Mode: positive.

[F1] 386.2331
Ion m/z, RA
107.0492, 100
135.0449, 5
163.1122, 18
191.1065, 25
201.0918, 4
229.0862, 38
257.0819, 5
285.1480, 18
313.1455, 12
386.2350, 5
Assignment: Fragment formulas: 285.1480 C18H21O3+, 257.0819 C15H13O4+, 229.0862 C14H13O3+, 191.1065 C12H15O2+, 163.1122 C11H15O+, 107.0492 C7H7O+. Ion formula C23H32NO4+; adduct and structure open. Class: Benzene and substituted derivatives. Retention 7.2 min.

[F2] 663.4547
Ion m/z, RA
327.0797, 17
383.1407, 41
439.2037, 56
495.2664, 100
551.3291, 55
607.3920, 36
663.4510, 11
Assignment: Assigned ions: 495.2664 C30H40O4P+, 439.2037 C26H32O4P+. Putatively Tris(2,4-di-tert-butylphenyl)phosphate (C42H63O4P, [M+H]+): CC(C)(C)c1ccc(OP(=O)(Oc2ccc(C(C)(C)C)cc2C(C)(C)C)Oc2ccc(C(C)(C)C)cc2C(C)(C)C)c(C(C)(C)C)c1. Class: Organic acids and derivatives / Organic phosphoric acids and derivatives. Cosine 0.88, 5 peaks. Retention 7.4 min.

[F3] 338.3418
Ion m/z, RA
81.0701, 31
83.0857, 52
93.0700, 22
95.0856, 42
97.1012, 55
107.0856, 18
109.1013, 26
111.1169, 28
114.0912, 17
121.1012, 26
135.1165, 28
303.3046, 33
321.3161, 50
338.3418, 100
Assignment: Fragments: 321.3161 C22H41O+, 303.3046 C22H39+, 97.1012 C7H13+, 95.0856 C7H11+, 83.0857 C6H11+, 81.0701 C6H9+. Ion formula C22H44NO+; adduct and structure open. Class: Fatty Acyls. Retention 7.8 min.

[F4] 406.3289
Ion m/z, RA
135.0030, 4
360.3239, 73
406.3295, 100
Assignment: Likely formula C23H45NO3 ([M+Na]+, ion C23H45NNaO3+). This ion alone may not settle the call. Retention 7.9 min.

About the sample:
Acquired on: Q Exactive
Material: synthetic conjugated bile acid mixture (bile acids CA, CDCA, DCA, HDCA, UDCA, aMCA, bMCA, gMCA with amino acids)
Run type: standard
Method: Q Exactive, positive mode LC-MS/MS
Data set: Synthetic Conjugated Bile Acid Mixtures qexactive
Tags: bile acids, synthesis, standards
